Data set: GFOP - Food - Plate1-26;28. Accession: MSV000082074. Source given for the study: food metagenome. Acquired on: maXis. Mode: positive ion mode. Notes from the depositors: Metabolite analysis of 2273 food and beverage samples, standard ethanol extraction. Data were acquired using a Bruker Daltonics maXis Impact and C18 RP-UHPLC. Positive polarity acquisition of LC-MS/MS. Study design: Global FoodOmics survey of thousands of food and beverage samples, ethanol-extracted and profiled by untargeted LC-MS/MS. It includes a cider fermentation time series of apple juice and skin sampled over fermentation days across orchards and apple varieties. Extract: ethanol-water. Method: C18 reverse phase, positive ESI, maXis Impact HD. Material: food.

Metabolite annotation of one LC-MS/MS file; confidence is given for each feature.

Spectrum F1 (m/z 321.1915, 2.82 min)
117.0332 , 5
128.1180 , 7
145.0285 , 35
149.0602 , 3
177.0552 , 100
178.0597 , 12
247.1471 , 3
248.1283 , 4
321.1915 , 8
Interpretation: Ion C16H25N4O3+, likely [M+H]+ of C16H24N4O3; structure open. Class: Cinnamic acids and derivatives. Confidence 0.97.
Fragment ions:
  117.0332 = C8H5O+
  128.1180 = C6H14N3+ (loss of C10H11NO3)
  145.0285 = C9H5O2+ (loss of C7H20N4O)
  177.0552 = C10H9O3+ (loss of C6H16N4)
  248.1283 = C14H18NO3+ (loss of C2H7N3)
  321.1915 = precursor
Candidates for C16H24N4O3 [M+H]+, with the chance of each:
  CN=C(N)NCCCCNC(=O)C=Cc1ccc(O)c(OC)c1 (in silico) (0.20)
  something else (0.80)

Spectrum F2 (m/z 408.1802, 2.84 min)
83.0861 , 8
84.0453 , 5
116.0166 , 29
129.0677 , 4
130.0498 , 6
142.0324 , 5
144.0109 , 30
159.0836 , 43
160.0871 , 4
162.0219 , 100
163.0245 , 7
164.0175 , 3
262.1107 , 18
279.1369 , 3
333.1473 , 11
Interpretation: Ion C16H30N3O7S+, likely [M+H]+ of C16H29N3O7S; structure open. Class: Carboxylic acids and derivatives. Confidence 0.98.
Fragment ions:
  83.0861 = C6H11+
  84.0453 = C4H6NO+
  116.0166 = C4H6NOS+
  130.0498 = C5H8NO3+
  142.0324 = C6H8NOS+
  144.0109 = C5H6NO2S+
  159.0836 = C8H15OS+
  162.0219 = C5H8NO3S+
  262.1107 = C11H20NO4S+ (loss of C5H10N2O3)
  333.1473 = C14H25N2O5S+ (loss of C2H5NO2)
Candidates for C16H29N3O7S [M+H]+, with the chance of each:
  CCCC(CCO)SCC(NC(=O)CCC(N)C(=O)O)C(=O)NCC(=O)O (0.30)
  something else (0.70)

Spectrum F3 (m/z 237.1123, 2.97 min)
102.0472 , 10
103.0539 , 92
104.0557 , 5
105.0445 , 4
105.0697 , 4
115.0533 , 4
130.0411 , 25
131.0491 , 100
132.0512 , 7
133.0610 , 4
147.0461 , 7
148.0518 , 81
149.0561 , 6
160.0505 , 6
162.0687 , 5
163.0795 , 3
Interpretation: The ion is C13H17O4+. Confidence 1.00.
Fragment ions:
  103.0539 = C8H7+ (loss of C5H10O4)
  115.0533 = C9H7+ (loss of C4H10O4)
  130.0411 = C9H6O+•
  131.0491 = C9H7O+ (loss of C4H10O3)
  148.0518 = C9H8O2+•

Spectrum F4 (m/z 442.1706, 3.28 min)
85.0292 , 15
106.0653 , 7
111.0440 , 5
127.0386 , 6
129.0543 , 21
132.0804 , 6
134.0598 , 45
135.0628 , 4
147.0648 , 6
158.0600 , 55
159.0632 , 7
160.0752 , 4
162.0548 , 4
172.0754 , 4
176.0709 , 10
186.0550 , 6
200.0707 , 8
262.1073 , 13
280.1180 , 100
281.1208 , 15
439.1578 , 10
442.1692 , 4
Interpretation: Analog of amygdalin (N#CC(OC1OC(COC2OC(CO)C(O)C(O)C2O)C(O)C(O)C1O)c1ccccc1); mass difference -15.9949, -O. So [M+H]+ of C20H27NO10. Suggests one oxygen fewer (a deoxy form). The formula is firmer than the structure.
Fragment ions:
  85.0292 = C4H5O2+
  106.0653 = C7H8N+
  111.0440 = C6H7O2+
  127.0386 = C6H7O3+
  129.0543 = C6H9O3+
  134.0598 = C8H8NO+
  147.0648 = C6H11O4+
  158.0600 = C10H8NO+
  160.0752 = C10H10NO+
  162.0548 = C9H8NO2+
  172.0754 = C11H10NO+
  176.0709 = C10H10NO2+
  186.0550 = C11H8NO2+
  200.0707 = C12H10NO2+
  262.1073 = C14H16NO4+ (loss of C6H12O6)
  280.1180 = C14H18NO5+ (loss of C6H10O5)

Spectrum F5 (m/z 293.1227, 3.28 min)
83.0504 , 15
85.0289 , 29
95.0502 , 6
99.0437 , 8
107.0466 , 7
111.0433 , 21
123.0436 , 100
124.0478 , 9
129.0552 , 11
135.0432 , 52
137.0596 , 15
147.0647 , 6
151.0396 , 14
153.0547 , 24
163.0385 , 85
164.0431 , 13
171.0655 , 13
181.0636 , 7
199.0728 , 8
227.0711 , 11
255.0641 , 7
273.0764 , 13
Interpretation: The ion is C12H21O8+. Confidence 0.97.
Fragment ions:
  85.0289 = C4H5O2+
  99.0437 = C5H7O2+ (loss of C7H14O6)
  111.0433 = C6H7O2+ (loss of C6H14O6)
  123.0436 = C7H7O2+ (loss of C5H14O6)
  129.0552 = C6H9O3+ (loss of C6H12O5)
  135.0432 = C8H7O2+ (loss of C4H14O6)
  137.0596 = C8H9O2+ (loss of C4H12O6)
  147.0647 = C6H11O4+ (loss of C6H10O4)
  151.0396 = C8H7O3+ (loss of C4H14O5)
  153.0547 = C8H9O3+ (loss of C4H12O5)
  163.0385 = C9H7O3+ (loss of C3H14O5)
  171.0655 = C8H11O4+ (loss of C4H10O4)

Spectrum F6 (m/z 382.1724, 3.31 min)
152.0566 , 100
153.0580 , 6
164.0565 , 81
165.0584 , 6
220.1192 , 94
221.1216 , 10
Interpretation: Ion C16H24N5O6+, likely [M+H]+ of C16H23N5O6; structure open. Confidence 0.93.
Fragment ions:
  152.0566 = C5H6N5O+
  164.0565 = C6H6N5O+
  220.1192 = C10H14N5O+ (loss of C6H10O5)

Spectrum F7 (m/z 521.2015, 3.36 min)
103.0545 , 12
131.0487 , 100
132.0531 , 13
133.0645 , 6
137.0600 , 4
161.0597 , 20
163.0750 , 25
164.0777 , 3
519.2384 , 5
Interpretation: The ion is C26H33O11+. Confidence 1.00.
Fragment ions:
  103.0545 = C8H7+
  131.0487 = C9H7O+
  133.0645 = C9H9O+
  161.0597 = C10H9O2+
  163.0750 = C10H11O2+

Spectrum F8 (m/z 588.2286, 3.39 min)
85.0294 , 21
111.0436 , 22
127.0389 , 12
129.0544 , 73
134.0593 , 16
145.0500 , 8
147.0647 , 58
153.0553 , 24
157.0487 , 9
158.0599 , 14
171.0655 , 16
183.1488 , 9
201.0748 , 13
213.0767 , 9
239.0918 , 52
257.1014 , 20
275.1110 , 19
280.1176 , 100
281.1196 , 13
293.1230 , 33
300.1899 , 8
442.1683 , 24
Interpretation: Ion C26H38NO14+, likely [M+H]+ of C26H37NO14; structure open. Confidence 0.96.
Fragment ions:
  111.0436 = C6H7O2+
  127.0389 = C6H7O3+
  129.0544 = C6H9O3+
  134.0593 = C8H8NO+
  145.0500 = C6H9O4+
  147.0647 = C6H11O4+
  153.0553 = C8H9O3+
  157.0487 = C7H9O4+
  158.0599 = C10H8NO+
  171.0655 = C8H11O4+
  201.0748 = C9H13O5+
  239.0918 = C12H15O5+
  257.1014 = C12H17O6+
  275.1110 = C12H19O7+
  280.1176 = C14H18NO5+
  293.1230 = C12H21O8+

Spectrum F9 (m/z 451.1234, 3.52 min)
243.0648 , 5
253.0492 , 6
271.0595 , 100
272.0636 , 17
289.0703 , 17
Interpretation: The ion is C21H23O11+. Confidence 0.99.
Fragment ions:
  243.0648 = C14H11O4+
  253.0492 = C15H9O4+ (loss of C6H14O7)
  271.0595 = C15H11O5+ (loss of C6H12O6)
  289.0703 = C15H13O6+ (loss of C6H10O5)

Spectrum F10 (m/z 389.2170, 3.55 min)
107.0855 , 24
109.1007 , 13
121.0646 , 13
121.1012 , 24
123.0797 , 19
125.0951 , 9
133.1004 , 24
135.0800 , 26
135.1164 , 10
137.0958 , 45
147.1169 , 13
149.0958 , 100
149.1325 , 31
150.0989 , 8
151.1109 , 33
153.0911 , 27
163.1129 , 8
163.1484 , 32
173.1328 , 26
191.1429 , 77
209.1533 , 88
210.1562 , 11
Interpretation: Ion C19H33O8+, likely [M+H]+ of C19H32O8; structure open. Confidence 0.94.
Fragment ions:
  107.0855 = C8H11+
  109.1007 = C8H13+
  121.0646 = C8H9O+
  121.1012 = C9H13+
  123.0797 = C8H11O+
  125.0951 = C8H13O+
  133.1004 = C10H13+
  135.0800 = C9H11O+
  135.1164 = C10H15+
  137.0958 = C9H13O+
  147.1169 = C11H15+
  149.0958 = C10H13O+
  149.1325 = C11H17+
  151.1109 = C10H15O+
  153.0911 = C9H13O2+
  163.1484 = C12H19+
  173.1328 = C13H17+
  191.1429 = C13H19O+ (loss of C6H14O7)
  209.1533 = C13H21O2+ (loss of C6H12O6)

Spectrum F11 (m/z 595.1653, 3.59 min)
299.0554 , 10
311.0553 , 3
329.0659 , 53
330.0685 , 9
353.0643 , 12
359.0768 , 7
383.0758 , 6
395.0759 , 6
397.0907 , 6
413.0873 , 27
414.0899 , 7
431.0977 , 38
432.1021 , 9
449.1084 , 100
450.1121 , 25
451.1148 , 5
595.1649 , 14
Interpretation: The ion is C27H31O15+. Class: Flavonoids. Confidence 1.00.
Fragment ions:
  299.0554 = C16H11O6+
  329.0659 = C17H13O7+
  353.0643 = C19H13O7+
  359.0768 = C18H15O8+
  383.0758 = C20H15O8+
  397.0907 = C21H17O8+ (loss of C6H14O7)
  413.0873 = C21H17O9+ (loss of C6H14O6)
  431.0977 = C21H19O10+ (loss of C6H12O5)
  449.1084 = C21H21O11+ (loss of C6H10O4)
  595.1649 = precursor

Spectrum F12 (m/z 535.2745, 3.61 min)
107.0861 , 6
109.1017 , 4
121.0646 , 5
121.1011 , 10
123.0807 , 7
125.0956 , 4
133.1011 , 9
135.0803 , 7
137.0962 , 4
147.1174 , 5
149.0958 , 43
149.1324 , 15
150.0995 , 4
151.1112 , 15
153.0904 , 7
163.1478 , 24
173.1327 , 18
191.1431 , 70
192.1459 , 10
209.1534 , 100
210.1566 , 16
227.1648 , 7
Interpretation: The ion is C25H43O12+. Class: Fatty Acyls. Confidence 1.00.
Fragment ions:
  107.0861 = C8H11+
  121.0646 = C8H9O+
  121.1011 = C9H13+
  123.0807 = C8H11O+
  133.1011 = C10H13+
  135.0803 = C9H11O+
  137.0962 = C9H13O+
  147.1174 = C11H15+
  149.0958 = C10H13O+
  149.1324 = C11H17+
  151.1112 = C10H15O+
  153.0904 = C9H13O2+
  163.1478 = C12H19+
  173.1327 = C13H17+
  191.1431 = C13H19O+
  209.1534 = C13H21O2+
  227.1648 = C13H23O3+

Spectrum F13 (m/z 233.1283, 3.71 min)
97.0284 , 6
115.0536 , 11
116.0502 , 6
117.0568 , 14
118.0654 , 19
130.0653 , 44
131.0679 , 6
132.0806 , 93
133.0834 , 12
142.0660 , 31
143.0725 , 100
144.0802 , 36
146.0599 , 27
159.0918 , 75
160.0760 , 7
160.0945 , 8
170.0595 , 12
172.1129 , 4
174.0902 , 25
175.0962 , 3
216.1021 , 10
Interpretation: Tryptophan ethyl ester, C13H16N2O2, [M+H]+, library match (level 2). SMILES CCOC(=O)C(N)Cc1c[nH]c2ccccc12. Compound class: Organic acids and derivatives > Carboxylic acids and derivatives.
Fragment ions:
  115.0536 = C9H7+ (loss of C4H10N2O2)
  117.0568 = C8H7N+•
  118.0654 = C8H8N+ from *c1c[nH]c2ccccc12
  130.0653 = C9H8N+ indolylmethyl (quinolinium)
  132.0806 = C9H10N+ from *Cc1c[nH]c2ccccc12
  143.0725 = C10H9N+•
  144.0802 = C10H10N+ (loss of C3H7NO2)
  146.0599 = C9H8NO+ (loss of C4H9NO)
  159.0918 = C10H11N2+ tryptophan immonium
  160.0760 = C10H10NO+ (loss of C3H7NO)
  170.0595 = C11H8NO+ (loss of C2H9NO)
  174.0902 = C11H12NO+ (loss of C2H5NO)
  216.1021 = C13H14NO2+ (loss of NH3)

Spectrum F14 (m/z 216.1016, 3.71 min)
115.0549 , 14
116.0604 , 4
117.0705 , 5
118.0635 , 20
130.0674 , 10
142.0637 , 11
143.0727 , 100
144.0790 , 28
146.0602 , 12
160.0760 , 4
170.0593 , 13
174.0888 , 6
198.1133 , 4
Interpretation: The ion is C13H14NO2+. Confidence 0.98.
Fragment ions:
  115.0549 = C9H7+ (loss of C4H7NO2)
  117.0705 = C9H9+ (loss of C4H5NO2)
  143.0727 = C10H9N+•
  146.0602 = C9H8NO+ (loss of C4H6O)
  160.0760 = C10H10NO+ (loss of C3H4O)
  170.0593 = C11H8NO+ (loss of C2H6O)

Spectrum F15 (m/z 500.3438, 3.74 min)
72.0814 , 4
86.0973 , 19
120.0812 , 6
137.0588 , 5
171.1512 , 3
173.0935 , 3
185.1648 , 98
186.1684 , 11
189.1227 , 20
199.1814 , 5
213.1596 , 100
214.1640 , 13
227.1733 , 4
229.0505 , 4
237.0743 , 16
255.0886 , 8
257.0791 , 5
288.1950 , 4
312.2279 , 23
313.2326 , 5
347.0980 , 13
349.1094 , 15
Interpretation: Ion C24H46N5O6+, likely [M+H]+ of C24H45N5O6; structure open. Confidence 0.94.
Fragment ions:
  72.0814 = C4H10N+
  120.0812 = C8H10N+
  137.0588 = C8H9O2+
  185.1648 = C10H21N2O+
  189.1227 = C8H17N2O3+
  213.1596 = C11H21N2O2+
  237.0743 = C10H11N3O4+•
  312.2279 = C16H30N3O3+ (loss of C8H16N2O3)
Candidates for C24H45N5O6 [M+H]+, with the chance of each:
  CC(C)CC(N)C(=O)NC(C(=O)NC(C(=O)NC(CC(C)C)C(=O)NCC(=O)O)C(C)C)C(C)C (in silico) (0.06)
  CCC(C)C(NC(=O)C(N)C(C)C)C(=O)NC(C(=O)NC(C(=O)NCC(=O)O)C(C)CC)C(C)C (0.04)
  something else (0.90)

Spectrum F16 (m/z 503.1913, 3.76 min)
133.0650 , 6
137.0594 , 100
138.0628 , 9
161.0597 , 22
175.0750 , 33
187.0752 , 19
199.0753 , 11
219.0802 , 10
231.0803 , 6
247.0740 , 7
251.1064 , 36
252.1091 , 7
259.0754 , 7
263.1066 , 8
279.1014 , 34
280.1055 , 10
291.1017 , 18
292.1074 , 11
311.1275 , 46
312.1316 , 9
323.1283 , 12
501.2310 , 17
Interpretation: Level 2: Dehydrodiconiferyl alcohol 4-O-beta-D-glucopyranoside | C26H32O11 | [M+H-H2O]+ | COc1cc(C2Oc3c(OC)cc(C=CCO)cc3C2CO)ccc1OC1OC(CO)C(O)C(O)C1O A positional isomer or stereoisomer could give the same spectrum. (Phenylpropanoids and polyketides > 2-arylbenzofuran flavonoids).
Fragment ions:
  133.0650 = C9H9O+
  137.0594 = C8H9O2+
  161.0597 = C10H9O2+
  175.0750 = C11H11O2+
  187.0752 = C12H11O2+
  199.0753 = C13H11O2+
  219.0802 = C16H11O+
  231.0803 = C17H11O+
  247.0740 = C17H11O2+
  251.1064 = C17H15O2+
  259.0754 = C18H11O2+
  263.1066 = C18H15O2+
  279.1014 = C18H15O3+
  291.1017 = C19H15O3+
  311.1275 = C19H19O4+ (loss of C7H12O6)
  323.1283 = C20H19O4+ (loss of C6H12O6)

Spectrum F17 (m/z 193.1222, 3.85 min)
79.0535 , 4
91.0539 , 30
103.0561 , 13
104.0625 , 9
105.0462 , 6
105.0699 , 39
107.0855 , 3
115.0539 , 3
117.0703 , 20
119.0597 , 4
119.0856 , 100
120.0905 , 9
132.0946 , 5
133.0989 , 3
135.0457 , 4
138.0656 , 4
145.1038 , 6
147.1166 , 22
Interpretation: The ion is C12H17O2+. Confidence 1.00.
Fragment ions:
  91.0539 = C7H7+ (loss of C5H10O2)
  105.0699 = C8H9+ (loss of C4H8O2)
  117.0703 = C9H9+ (loss of C3H8O2)
  119.0856 = C9H11+ (loss of C3H6O2)
  147.1166 = C11H15+ (loss of CH2O2)

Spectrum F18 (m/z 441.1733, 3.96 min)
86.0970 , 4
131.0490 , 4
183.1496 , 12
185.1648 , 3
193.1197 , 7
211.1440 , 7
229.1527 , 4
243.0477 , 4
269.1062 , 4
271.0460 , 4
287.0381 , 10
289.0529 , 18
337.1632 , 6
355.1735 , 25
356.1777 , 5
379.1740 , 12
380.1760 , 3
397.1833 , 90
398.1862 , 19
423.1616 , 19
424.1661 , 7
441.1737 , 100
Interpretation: Ion C19H30NaO10+, likely [M+Na]+ of C19H30O10; structure open. Confidence 0.95.
Fragment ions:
  193.1197 = C10H18NaO2+
  243.0477 = C8H12NaO7+ (loss of C11H18O3)
  287.0381 = C9H12NaO9+ (loss of C10H18O)
  289.0529 = C9H14NaO9+ (loss of C10H16O)
  355.1735 = C16H28NaO7+ (loss of C3H2O3)
  379.1740 = C18H28NaO7+ (loss of CH2O3)
  397.1833 = C18H30NaO8+ (loss of CO2)
  423.1616 = C19H28NaO9+ (loss of H2O)
  441.1737 = precursor

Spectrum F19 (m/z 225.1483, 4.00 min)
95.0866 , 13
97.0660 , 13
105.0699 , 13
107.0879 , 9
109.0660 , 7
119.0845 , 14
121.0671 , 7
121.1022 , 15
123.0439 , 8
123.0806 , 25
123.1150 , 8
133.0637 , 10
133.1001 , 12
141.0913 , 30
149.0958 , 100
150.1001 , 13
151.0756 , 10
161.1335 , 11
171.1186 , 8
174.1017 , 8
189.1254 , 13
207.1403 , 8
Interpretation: The ion is C13H21O3+. This ion alone may not settle the call. Confidence 0.98.
Fragment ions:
  105.0699 = C8H9+ (loss of C5H12O3)
  119.0845 = C9H11+ (loss of C4H10O3)
  123.0439 = C7H7O2+ (loss of C6H14O)
  123.0806 = C8H11O+ (loss of C5H10O2)
  133.1001 = C10H13+ (loss of C3H8O3)
  141.0913 = C8H13O2+ (loss of C5H8O)
  149.0958 = C10H13O+ (loss of C3H8O2)
  151.0756 = C9H11O2+ (loss of C4H10O)

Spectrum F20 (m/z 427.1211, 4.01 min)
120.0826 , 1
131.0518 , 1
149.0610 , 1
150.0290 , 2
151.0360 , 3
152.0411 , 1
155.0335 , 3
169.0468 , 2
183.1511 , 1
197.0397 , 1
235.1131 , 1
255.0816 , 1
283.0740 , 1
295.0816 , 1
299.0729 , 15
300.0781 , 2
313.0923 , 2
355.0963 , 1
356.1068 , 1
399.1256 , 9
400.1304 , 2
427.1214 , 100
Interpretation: The ion is C17H24NaO11+. This ion alone may not settle the call. Confidence 0.91.
Fragment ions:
  151.0360 = C6H8NaO3+
  155.0335 = C7H7O4+
  169.0468 = C6H10NaO4+
  295.0816 = C14H15O7+ (loss of C3H9NaO4)
  299.0729 = C11H16NaO8+ (loss of C6H8O3)
  313.0923 = C14H17O8+ (loss of C3H7NaO3)
  399.1256 = C16H24NaO10+ (loss of CO)
  427.1214 = precursor
